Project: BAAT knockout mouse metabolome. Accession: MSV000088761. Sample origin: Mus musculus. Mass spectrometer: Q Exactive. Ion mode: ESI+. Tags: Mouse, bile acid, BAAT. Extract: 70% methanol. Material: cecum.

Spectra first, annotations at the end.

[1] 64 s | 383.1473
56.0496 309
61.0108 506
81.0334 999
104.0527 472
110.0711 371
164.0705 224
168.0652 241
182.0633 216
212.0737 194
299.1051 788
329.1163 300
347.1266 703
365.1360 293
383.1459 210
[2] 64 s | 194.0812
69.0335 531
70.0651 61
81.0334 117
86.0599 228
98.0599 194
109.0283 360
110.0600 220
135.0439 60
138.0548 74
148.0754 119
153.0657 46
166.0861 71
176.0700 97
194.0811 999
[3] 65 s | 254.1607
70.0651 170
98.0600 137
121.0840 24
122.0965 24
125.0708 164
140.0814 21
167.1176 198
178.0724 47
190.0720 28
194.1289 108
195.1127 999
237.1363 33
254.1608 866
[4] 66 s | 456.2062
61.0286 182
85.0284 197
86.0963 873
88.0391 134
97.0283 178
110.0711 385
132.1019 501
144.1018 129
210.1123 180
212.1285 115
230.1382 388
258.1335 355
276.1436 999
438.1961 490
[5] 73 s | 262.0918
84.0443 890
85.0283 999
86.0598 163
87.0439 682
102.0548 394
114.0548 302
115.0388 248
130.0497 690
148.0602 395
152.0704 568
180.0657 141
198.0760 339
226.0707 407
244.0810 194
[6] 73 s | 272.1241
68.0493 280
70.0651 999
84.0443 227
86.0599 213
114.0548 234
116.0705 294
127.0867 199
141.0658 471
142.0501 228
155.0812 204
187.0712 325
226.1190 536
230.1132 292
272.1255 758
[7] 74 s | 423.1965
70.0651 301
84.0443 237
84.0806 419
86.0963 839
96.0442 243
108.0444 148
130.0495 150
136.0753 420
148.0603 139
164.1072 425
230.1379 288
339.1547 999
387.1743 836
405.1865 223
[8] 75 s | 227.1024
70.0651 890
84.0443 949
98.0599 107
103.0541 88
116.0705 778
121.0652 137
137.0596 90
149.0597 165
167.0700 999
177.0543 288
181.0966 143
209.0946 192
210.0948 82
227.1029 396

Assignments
1 (383.1473): Likely formula C14H26N2O8S ([M+H]+, ion C14H27N2O8S+).
Candidates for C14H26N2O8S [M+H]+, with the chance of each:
  CSCCC(NCC(=O)C(O)C(O)C(O)CO)C(=O)NC(C)C(=O)O (in silico): 0.09
  CSCCC(NC(=O)C(C)NCC(=O)C(O)C(O)C(O)CO)C(=O)O (in silico): 0.03
  something else: 0.88
Peaks:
  383.1459 precursor
  347.1266 C14H23N2O6S+
  329.1163 C14H21N2O5S+
  299.1051 C13H19N2O4S+
  182.0633 C9H12NOS+
  168.0652 C8H10NO3+
  164.0705 C9H10NO2+
  104.0527 C4H10NS+
  81.0334 C5H5O+
  61.0108 C2H5S+
  56.0496 C3H6N+
2 (194.0812): Composition C10H12NO3+; not identified further. (p = 1.00).
Peaks:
  194.0811 precursor
  176.0700 C10H10NO2+
  166.0861 C9H12NO2+
  148.0754 C9H10NO+
  138.0548 C7H8NO2+
  135.0439 C8H7O2+
  110.0600 C6H8NO+
  109.0283 C6H5O2+
  98.0599 C5H8NO+
  86.0599 C4H8NO+
  81.0334 C5H5O+
  70.0651 C4H8N+
  69.0335 C4H5O+
3 (254.1607): Composition C11H20N5O2+; not identified further.
Peaks:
  254.1608 precursor
  195.1127 C10H15N2O2+
  194.1289 C10H16N3O+
  167.1176 C9H15N2O+
  125.0708 C6H9N2O+
  98.0600 C5H8NO+
  70.0651 C4H8N+
4 (456.2062): Composition C18H34NO12+; not identified further. (p = 1.00).
Peaks:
  438.1961 C18H32NO11+
  276.1436 C12H22NO6+
  258.1335 C12H20NO5+
  230.1382 C11H20NO4+
  212.1285 C11H18NO3+
  210.1123 C11H16NO3+
  144.1018 C7H14NO2+
  132.1019 C6H14NO2+
  97.0283 C5H5O2+
  88.0391 C3H6NO2+
  86.0963 C5H12N+
  85.0284 C4H5O2+
  61.0286 C2H5O2+
5 (262.0918): Likely formula C10H15NO7 ([M+H]+, ion C10H16NO7+). Class: Carboxylic acids and derivatives.
Candidates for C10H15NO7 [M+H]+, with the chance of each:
  2-(4-carboxybutanoylamino)pentanedioic acid, O=C(O)CCCC(=O)NC(CCC(=O)O)C(=O)O (in silico): 0.20
  CC(CC(=O)O)C(=O)NC(CCC(=O)O)C(=O)O: 0.12
  something else: 0.68
Peaks:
  244.0810 C10H14NO6+
  226.0707 C10H12NO5+
  198.0760 C9H12NO4+
  180.0657 C9H10NO3+
  152.0704 C8H10NO2+
  148.0602 C5H10NO4+
  130.0497 C5H8NO3+
  115.0388 C5H7O3+
  114.0548 C5H8NO2+
  102.0548 C4H8NO2+
  87.0439 C4H7O2+
  86.0598 C4H8NO+
  85.0283 C4H5O2+
  84.0443 C4H6NO+
6 (272.1241): Unassigned.
7 (423.1965): Likely formula C17H30N2O10 ([M+H]+, ion C17H31N2O10+).
Candidates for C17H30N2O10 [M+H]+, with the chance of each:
  N-Fructosyl isoleucylglutamate, CCC(C)C(NCC1(O)OCC(O)C(O)C1O)C(=O)NC(CCC(=O)O)C(=O)O: 0.14
  CC(C)CC(NCC(=O)C(O)C(O)C(O)CO)C(=O)NC(CCC(=O)O)C(=O)O (in silico): 0.10
  something else: 0.76
Peaks:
  405.1865 C17H29N2O9+
  339.1547 C16H23N2O6+
  230.1379 C11H20NO4+
  164.1072 C10H14NO+
  148.0603 C5H10NO4+
  136.0753 C8H10NO+
  130.0495 C5H8NO3+
  108.0444 C6H6NO+
  96.0442 C5H6NO+
  86.0963 C5H12N+
  84.0806 C5H10N+
  84.0443 C4H6NO+
  70.0651 C4H8N+
8 (227.1024): Composition C10H15N2O4+; not identified further. Class: Carboxylic acids and derivatives.
Peaks:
  227.1029 precursor
  181.0966 C9H13N2O2+
  167.0700 C9H11O3+
  149.0597 C9H9O2+
  137.0596 C8H9O2+
  121.0652 C8H9O+
  116.0705 C5H10NO2+
  103.0541 C8H7+
  98.0599 C5H8NO+
  84.0443 C4H6NO+
  70.0651 C4H8N+
